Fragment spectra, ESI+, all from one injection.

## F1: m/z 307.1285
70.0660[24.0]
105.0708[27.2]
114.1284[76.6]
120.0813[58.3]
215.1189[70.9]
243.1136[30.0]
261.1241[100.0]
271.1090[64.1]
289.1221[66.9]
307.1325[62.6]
Ion C15H19N2O5+, likely [M+H]+ of C15H18N2O5; structure open. Confidence 0.71. tR 8.1 min.
Peak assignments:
- 70.0660 C4H8N+
- 105.0708 C8H9+
- 120.0813 C8H10N+
- 215.1189 C13H15N2O+
- 243.1136 C14H15N2O2+
- 261.1241 C14H17N2O3+
- 271.1090 C15H15N2O3+
- 307.1325 C15H19N2O5+ (precursor)

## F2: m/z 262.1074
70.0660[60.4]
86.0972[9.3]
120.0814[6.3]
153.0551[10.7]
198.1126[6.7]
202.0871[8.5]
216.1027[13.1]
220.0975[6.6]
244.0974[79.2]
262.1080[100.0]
Composition C14H16NO4+; not identified further. Confidence 1.00. tR 8.0 min.
Peak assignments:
- 70.0660 C4H8N+
- 120.0814 C8H10N+
- 153.0551 C8H9O3+
- 202.0871 C12H12NO2+
- 216.1027 C13H14NO2+
- 220.0975 C12H14NO3+
- 244.0974 C14H14NO3+
- 262.1080 C14H16NO4+ (precursor)

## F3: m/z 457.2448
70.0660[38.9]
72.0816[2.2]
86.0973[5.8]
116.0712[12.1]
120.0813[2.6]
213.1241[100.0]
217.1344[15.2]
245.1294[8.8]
Composition C24H33N4O5+; not identified further. Class: Polypeptides. Confidence 1.00. tR 8.1 min.
Peak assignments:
- 70.0660 C4H8N+
- 86.0973 C5H12N+
- 116.0712 C5H10NO2+
- 213.1241 C10H17N2O3+
- 217.1344 C13H17N2O+
- 245.1294 C14H17N2O2+

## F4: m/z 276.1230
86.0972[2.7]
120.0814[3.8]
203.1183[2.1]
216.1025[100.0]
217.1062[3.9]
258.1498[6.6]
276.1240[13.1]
Composition C15H18NO4+; not identified further. Class: Carboxylic acids and derivatives. Confidence 1.00. tR 8.3 min.
Peak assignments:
- 216.1025 C13H14NO2+
- 276.1240 C15H18NO4+ (precursor)

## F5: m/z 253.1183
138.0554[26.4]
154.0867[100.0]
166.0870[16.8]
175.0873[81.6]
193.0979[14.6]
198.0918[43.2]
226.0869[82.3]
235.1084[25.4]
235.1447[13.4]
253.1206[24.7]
Ion C12H17N2O4+, likely [M+H]+ of C12H16N2O4; structure open. Confidence 0.98. tR 8.0 min.
Peak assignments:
- 138.0554 C7H8NO2+
- 154.0867 C8H12NO2+
- 166.0870 C9H12NO2+
- 175.0873 C10H11N2O+
- 193.0979 C10H13N2O2+
- 235.1084 C12H15N2O3+
- 253.1206 C12H17N2O4+ (precursor)

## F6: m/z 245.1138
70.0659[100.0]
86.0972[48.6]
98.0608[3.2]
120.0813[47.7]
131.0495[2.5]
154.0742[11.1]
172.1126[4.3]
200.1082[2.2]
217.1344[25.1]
Composition C10H17N2O5+; not identified further. Class: Carboxylic acids and derivatives. May be an in-source fragment. Confidence 1.00. tR 8.5 min.
Peak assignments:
- 70.0659 C4H8N+
- 86.0972 C5H12N+
- 120.0813 C8H10N+
- 154.0742 C7H10N2O2+•

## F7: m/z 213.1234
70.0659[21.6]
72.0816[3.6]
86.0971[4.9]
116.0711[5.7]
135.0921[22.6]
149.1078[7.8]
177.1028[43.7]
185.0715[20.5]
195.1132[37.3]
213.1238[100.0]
Composition C10H17N2O3+; not identified further. Class: Diazines. May be an in-source fragment. Confidence 1.00. tR 8.0 min.
Peak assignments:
- 70.0659 C4H8N+
- 72.0816 C4H10N+
- 86.0971 C5H12N+
- 116.0711 C5H10NO2+
- 135.0921 C8H11N2+
- 149.1078 C9H13N2+
- 177.1028 C10H13N2O+
- 195.1132 C10H15N2O2+
- 213.1238 C10H17N2O3+ (precursor)

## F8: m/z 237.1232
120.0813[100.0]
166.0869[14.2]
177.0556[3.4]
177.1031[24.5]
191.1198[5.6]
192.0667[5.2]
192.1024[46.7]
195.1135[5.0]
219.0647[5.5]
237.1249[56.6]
Composition C12H17N2O3+; not identified further. Confidence 1.00. tR 8.5 min.
Peak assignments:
- 120.0813 C8H10N+
- 166.0869 C9H12NO2+
- 177.1031 C10H13N2O+
- 192.0667 C10H10NO3+
- 192.1024 C11H14NO2+
- 195.1135 C10H15N2O2+
- 237.1249 C12H17N2O3+ (precursor)

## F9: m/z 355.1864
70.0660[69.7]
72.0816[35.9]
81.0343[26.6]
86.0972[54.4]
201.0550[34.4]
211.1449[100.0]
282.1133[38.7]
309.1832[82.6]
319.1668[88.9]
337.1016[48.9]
Best ion formula, uncertain: C17H27N2O6+. Confidence 0.90. tR 8.3 min.
Peak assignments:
- 70.0660 C4H8N+
- 72.0816 C4H10N+
- 81.0343 C5H5O+
- 86.0972 C5H12N+
- 211.1449 C11H19N2O2+
- 309.1832 C16H25N2O4+
- 319.1668 C17H23N2O4+
Possible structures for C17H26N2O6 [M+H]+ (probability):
- CC(C)CC1C(=O)N2CCCC2C2(O)OC(C(=O)O)(C(C)C)C(=O)N12 0.15
- none of these 0.85

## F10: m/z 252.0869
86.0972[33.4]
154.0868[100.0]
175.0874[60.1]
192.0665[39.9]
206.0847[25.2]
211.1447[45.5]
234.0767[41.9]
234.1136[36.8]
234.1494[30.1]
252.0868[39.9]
Ion C12H14NO5+, likely [M+H]+ of C12H13NO5; structure open. Confidence 0.97. tR 8.0 min.
Peak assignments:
- 154.0868 C8H12NO2+
- 192.0665 C10H10NO3+
- 234.0767 C12H12NO4+
- 252.0868 C12H14NO5+ (precursor)

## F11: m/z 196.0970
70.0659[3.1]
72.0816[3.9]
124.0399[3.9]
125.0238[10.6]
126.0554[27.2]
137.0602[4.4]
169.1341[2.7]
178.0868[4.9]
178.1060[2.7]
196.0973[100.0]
Ion C10H14NO3+, likely [M+H]+ of C10H13NO3; structure open. Confidence 0.86. tR 8.0 min.
Peak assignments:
- 70.0659 C4H8N+
- 72.0816 C4H10N+
- 124.0399 C6H6NO2+
- 125.0238 C6H5O3+
- 126.0554 C6H8NO2+
- 137.0602 C8H9O2+
- 178.0868 C10H12NO2+
- 196.0973 C10H14NO3+ (precursor)

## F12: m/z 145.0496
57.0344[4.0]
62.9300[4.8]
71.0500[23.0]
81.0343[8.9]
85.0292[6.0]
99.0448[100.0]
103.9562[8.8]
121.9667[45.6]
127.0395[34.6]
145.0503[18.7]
Composition C6H9O4+; not identified further. Confidence 0.99. tR 8.1 min.
Peak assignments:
- 71.0500 C4H7O+
- 81.0343 C5H5O+
- 85.0292 C4H5O2+
- 99.0448 C5H7O2+
- 127.0395 C6H7O3+
- 145.0503 C6H9O4+ (precursor)

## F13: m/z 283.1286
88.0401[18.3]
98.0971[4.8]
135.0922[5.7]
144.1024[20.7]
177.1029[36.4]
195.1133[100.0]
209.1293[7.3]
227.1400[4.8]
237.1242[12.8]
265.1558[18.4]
Composition C13H19N2O5+; not identified further. Confidence 0.99. tR 8.1 min.
Peak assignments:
- 88.0401 C3H6NO2+
- 98.0971 C6H12N+
- 135.0922 C8H11N2+
- 144.1024 C7H14NO2+
- 177.1029 C10H13N2O+
- 195.1133 C10H15N2O2+
- 209.1293 C11H17N2O2+
- 227.1400 C11H19N2O3+
- 237.1242 C12H17N2O3+

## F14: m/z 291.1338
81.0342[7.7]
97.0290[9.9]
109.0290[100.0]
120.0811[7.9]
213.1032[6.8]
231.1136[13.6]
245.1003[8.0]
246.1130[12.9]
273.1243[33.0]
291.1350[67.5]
Composition C15H19N2O4+; not identified further. Confidence 0.99. tR 8.0 min.
Peak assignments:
- 81.0342 C5H5O+
- 97.0290 C5H5O2+
- 109.0290 C6H5O2+
- 120.0811 C8H10N+
- 213.1032 C13H13N2O+
- 231.1136 C13H15N2O2+
- 246.1130 C14H16NO3+
- 273.1243 C15H17N2O3+
- 291.1350 C15H19N2O4+ (precursor)

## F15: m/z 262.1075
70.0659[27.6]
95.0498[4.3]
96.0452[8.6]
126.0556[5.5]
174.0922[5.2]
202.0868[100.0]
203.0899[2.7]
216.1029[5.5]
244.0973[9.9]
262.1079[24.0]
Ion C14H16NO4+, likely [M+H]+ of C14H15NO4; structure open. Confidence 0.85. tR 8.4 min.
Peak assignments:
- 70.0659 C4H8N+
- 95.0498 C6H7O+
- 96.0452 C5H6NO+
- 126.0556 C6H8NO2+
- 174.0922 C11H12NO+
- 202.0868 C12H12NO2+
- 216.1029 C13H14NO2+
- 244.0973 C14H14NO3+
- 262.1079 C14H16NO4+ (precursor)

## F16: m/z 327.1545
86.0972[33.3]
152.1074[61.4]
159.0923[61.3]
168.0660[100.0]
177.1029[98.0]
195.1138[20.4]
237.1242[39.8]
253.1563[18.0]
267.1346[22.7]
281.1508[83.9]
Ion C15H23N2O6+, likely [M+H]+ of C15H22N2O6; structure open. Confidence 0.85. tR 8.3 min.
Peak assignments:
- 86.0972 C5H12N+
- 152.1074 C9H14NO+
- 159.0923 C10H11N2+
- 168.0660 C8H10NO3+
- 177.1029 C10H13N2O+
- 195.1138 C10H15N2O2+
- 237.1242 C12H17N2O3+
- 253.1563 C13H21N2O3+
- 267.1346 C13H19N2O4+
- 281.1508 C14H21N2O4+

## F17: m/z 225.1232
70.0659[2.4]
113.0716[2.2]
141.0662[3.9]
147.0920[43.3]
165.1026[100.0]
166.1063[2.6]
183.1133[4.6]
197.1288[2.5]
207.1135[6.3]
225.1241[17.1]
Ion C11H17N2O3+, likely [M+H]+ of C11H16N2O3; structure open. Confidence 0.93. tR 8.0 min.
Peak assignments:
- 147.0920 C9H11N2+
- 165.1026 C9H13N2O+
- 183.1133 C9H15N2O2+
- 207.1135 C11H15N2O2+
- 225.1241 C11H17N2O3+ (precursor)

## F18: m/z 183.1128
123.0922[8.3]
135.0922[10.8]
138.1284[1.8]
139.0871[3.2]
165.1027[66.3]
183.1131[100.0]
Composition C9H15N2O2+; not identified further. Confidence 0.99. tR 8.5 min.
Peak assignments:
- 123.0922 C7H11N2+
- 135.0922 C8H11N2+
- 139.0871 C7H11N2O+
- 165.1027 C9H13N2O+
- 183.1131 C9H15N2O2+ (precursor)

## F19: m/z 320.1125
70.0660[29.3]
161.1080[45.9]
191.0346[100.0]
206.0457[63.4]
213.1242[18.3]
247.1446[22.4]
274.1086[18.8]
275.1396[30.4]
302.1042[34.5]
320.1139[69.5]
Composition C16H18NO6+; not identified further. Confidence 0.99. tR 8.3 min.
Peak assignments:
- 70.0660 C4H8N+
- 191.0346 C10H7O4+
- 206.0457 C10H8NO4+
- 274.1086 C15H16NO4+
- 302.1042 C16H16NO5+
- 320.1139 C16H18NO6+ (precursor)

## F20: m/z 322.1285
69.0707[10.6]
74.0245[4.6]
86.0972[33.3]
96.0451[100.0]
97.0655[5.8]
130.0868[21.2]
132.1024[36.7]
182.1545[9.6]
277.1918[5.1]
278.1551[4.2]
Ion C16H20NO6+, likely [M+H]+ of C16H19NO6; structure open. Confidence 0.85. tR 8.4 min.
Peak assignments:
- 69.0707 C5H9+
- 74.0245 C2H4NO2+
- 86.0972 C5H12N+
- 96.0451 C5H6NO+
- 97.0655 C6H9O+
- 130.0868 C6H12NO2+
- 132.1024 C6H14NO2+

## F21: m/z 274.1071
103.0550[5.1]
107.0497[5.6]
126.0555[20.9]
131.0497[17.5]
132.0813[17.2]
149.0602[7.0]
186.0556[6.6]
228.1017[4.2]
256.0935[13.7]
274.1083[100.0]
Composition C15H16NO4+; not identified further. Confidence 1.00. tR 8.4 min.
Peak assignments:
- 103.0550 C8H7+
- 107.0497 C7H7O+
- 126.0555 C6H8NO2+
- 131.0497 C9H7O+
- 132.0813 C9H10N+
- 149.0602 C9H9O2+
- 186.0556 C11H8NO2+
- 274.1083 C15H16NO4+ (precursor)

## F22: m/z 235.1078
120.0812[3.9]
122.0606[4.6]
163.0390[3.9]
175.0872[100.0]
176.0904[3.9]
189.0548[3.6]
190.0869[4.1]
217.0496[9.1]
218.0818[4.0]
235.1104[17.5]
Composition C12H15N2O3+; not identified further. Confidence 1.00. tR 8.0 min.
Peak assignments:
- 122.0606 C7H8NO+
- 175.0872 C10H11N2O+
- 190.0869 C11H12NO2+
- 218.0818 C12H12NO3+
- 235.1104 C12H15N2O3+ (precursor)

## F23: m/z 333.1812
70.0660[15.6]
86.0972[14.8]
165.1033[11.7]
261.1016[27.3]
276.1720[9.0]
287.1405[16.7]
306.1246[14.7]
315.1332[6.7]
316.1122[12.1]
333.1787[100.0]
Unassigned. tR 8.5 min.

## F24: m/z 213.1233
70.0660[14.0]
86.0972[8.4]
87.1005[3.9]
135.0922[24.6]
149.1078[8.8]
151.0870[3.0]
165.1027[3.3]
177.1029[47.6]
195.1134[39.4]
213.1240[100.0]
Composition C10H17N2O3+; not identified further. Class: Diazines. Confidence 1.00. tR 8.4 min.
Peak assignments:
- 70.0660 C4H8N+
- 86.0972 C5H12N+
- 135.0922 C8H11N2+
- 149.1078 C9H13N2+
- 151.0870 C8H11N2O+
- 165.1027 C9H13N2O+
- 177.1029 C10H13N2O+
- 195.1134 C10H15N2O2+
- 213.1240 C10H17N2O3+ (precursor)

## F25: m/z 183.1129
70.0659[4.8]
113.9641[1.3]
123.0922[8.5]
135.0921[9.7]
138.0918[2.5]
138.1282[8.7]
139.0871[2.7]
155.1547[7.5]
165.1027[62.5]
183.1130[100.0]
Composition C9H15N2O2+; not identified further. Confidence 0.99. tR 8.1 min.
Peak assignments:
- 70.0659 C4H8N+
- 123.0922 C7H11N2+
- 135.0921 C8H11N2+
- 139.0871 C7H11N2O+
- 165.1027 C9H13N2O+
- 183.1130 C9H15N2O2+ (precursor)

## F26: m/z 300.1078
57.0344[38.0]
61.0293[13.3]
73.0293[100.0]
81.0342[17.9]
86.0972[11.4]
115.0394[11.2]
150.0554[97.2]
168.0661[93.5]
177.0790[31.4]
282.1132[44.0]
Ion C13H18NO7+, likely [M+H]+ of C13H17NO7; structure open. Confidence 0.97. tR 8.2 min.
Peak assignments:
- 57.0344 C3H5O+
- 61.0293 C2H5O2+
- 73.0293 C3H5O2+
- 81.0342 C5H5O+
- 86.0972 C5H12N+
- 115.0394 C5H7O3+
- 150.0554 C8H8NO2+
- 168.0661 C8H10NO3+
- 177.0790 C10H11NO2+•

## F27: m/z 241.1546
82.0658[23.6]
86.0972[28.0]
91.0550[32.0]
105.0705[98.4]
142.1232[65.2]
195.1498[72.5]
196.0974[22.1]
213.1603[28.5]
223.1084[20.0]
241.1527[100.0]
No confident match or formula. tR 8.5 min.

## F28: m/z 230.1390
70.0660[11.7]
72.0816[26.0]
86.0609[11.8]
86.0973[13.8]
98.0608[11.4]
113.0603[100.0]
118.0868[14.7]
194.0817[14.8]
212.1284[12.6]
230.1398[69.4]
Composition C11H20NO4+; not identified further. Class: Carboxylic acids and derivatives. Confidence 1.00. tR 8.5 min.
Peak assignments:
- 70.0660 C4H8N+
- 72.0816 C4H10N+
- 86.0609 C4H8NO+
- 86.0973 C5H12N+
- 98.0608 C5H8NO+
- 113.0603 C6H9O2+
- 118.0868 C5H12NO2+
- 212.1284 C11H18NO3+
- 230.1398 C11H20NO4+ (precursor)

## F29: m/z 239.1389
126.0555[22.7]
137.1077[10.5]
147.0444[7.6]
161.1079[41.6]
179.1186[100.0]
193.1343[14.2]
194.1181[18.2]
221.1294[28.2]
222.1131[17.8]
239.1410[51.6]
Composition C12H19N2O3+; not identified further. Confidence 0.97. tR 8.2 min.
Peak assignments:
- 126.0555 C6H8NO2+
- 137.1077 C8H13N2+
- 147.0444 C9H7O2+
- 161.1079 C10H13N2+
- 179.1186 C10H15N2O+
- 193.1343 C11H17N2O+
- 194.1181 C11H16NO2+
- 221.1294 C12H17N2O2+
- 222.1131 C12H16NO3+
- 239.1410 C12H19N2O3+ (precursor)

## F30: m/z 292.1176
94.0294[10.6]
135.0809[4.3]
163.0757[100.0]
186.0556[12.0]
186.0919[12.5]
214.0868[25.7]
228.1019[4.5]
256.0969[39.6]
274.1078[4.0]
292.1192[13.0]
Composition C15H18NO5+; not identified further. Confidence 1.00. tR 8.2 min.
Peak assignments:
- 94.0294 C5H4NO+
- 135.0809 C9H11O+
- 163.0757 C10H11O2+
- 186.0556 C11H8NO2+
- 186.0919 C12H12NO+
- 214.0868 C13H12NO2+
- 274.1078 C15H16NO4+
- 292.1192 C15H18NO5+ (precursor)

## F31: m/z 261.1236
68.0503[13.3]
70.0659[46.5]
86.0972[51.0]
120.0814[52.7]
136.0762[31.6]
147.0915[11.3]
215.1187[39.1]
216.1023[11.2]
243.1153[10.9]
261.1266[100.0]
No confident match or formula. tR 8.2 min.

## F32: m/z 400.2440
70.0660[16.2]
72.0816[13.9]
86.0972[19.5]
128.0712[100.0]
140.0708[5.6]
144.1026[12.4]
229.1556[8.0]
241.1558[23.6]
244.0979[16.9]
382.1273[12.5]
Ion C19H34N3O6+, likely [M+H]+ of C19H33N3O6; structure open. Confidence 0.98. tR 8.3 min.
Peak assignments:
- 70.0660 C4H8N+
- 72.0816 C4H10N+
- 86.0972 C5H12N+
- 128.0712 C6H10NO2+
- 140.0708 C7H10NO2+
- 144.1026 C7H14NO2+
- 229.1556 C11H21N2O3+
- 241.1558 C12H21N2O3+

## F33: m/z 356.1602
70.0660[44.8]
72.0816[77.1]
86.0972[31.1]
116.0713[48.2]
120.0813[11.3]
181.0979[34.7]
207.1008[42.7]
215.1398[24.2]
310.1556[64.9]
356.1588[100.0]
Unassigned. tR 8.4 min.

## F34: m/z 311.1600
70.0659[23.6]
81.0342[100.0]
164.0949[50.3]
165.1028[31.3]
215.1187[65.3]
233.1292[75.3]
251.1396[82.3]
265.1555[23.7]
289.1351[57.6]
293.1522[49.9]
Not annotated. tR 8.4 min.

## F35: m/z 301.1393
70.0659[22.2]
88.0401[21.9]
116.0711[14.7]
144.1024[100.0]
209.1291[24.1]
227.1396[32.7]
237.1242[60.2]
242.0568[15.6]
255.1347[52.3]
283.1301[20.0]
Ion C13H21N2O6+, likely [M+H]+ of C13H20N2O6; structure open. Class: Carboxylic acids and derivatives. Confidence 0.93. tR 8.0 min.
Peak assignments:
- 70.0659 C4H8N+
- 88.0401 C3H6NO2+
- 116.0711 C5H10NO2+
- 144.1024 C7H14NO2+
- 209.1291 C11H17N2O2+
- 227.1396 C11H19N2O3+
- 237.1242 C12H17N2O3+
- 255.1347 C12H19N2O4+
- 283.1301 C13H19N2O5+

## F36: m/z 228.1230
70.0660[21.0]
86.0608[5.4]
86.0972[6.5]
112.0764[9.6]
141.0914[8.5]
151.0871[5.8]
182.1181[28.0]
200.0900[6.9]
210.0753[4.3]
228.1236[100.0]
Ion C11H18NO4+, likely [M+H]+ of C11H17NO4; structure open. Class: Carboxylic acids and derivatives. Confidence 0.86. tR 8.0 min.
Peak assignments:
- 70.0660 C4H8N+
- 86.0608 C4H8NO+
- 86.0972 C5H12N+
- 112.0764 C6H10NO+
- 141.0914 C8H13O2+
- 182.1181 C10H16NO2+
- 228.1236 C11H18NO4+ (precursor)

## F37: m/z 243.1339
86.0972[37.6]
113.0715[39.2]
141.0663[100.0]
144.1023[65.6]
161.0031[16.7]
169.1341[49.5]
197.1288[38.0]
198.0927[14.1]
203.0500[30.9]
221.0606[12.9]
Composition C11H19N2O4+; not identified further. Confidence 1.00. tR 8.2 min.
Peak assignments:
- 86.0972 C5H12N+
- 113.0715 C5H9N2O+
- 141.0663 C6H9N2O2+
- 144.1023 C7H14NO2+
- 169.1341 C9H17N2O+
- 197.1288 C10H17N2O2+

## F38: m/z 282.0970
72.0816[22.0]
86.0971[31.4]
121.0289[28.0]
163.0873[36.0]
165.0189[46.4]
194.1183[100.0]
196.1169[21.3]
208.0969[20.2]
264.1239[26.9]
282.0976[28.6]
Ion C13H16NO6+, likely [M+H]+ of C13H15NO6; structure open. Confidence 0.97. tR 8.5 min.
Peak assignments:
- 72.0816 C4H10N+
- 86.0971 C5H12N+
- 121.0289 C7H5O2+
- 165.0189 C8H5O4+
- 194.1183 C11H16NO2+
- 208.0969 C11H14NO3+
- 282.0976 C13H16NO6+ (precursor)

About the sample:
Source given for the study: cereal vinegar sediment (food)
Instrument: Q Exactive HF-X
Extract: 80% methanol
Material: cereal vinegar sediment
Method: positive mode, HSS T3, Q Exactive HF-X
Study: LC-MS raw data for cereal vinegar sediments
Tags: cereal vinegar sediment, LC-MS
Repository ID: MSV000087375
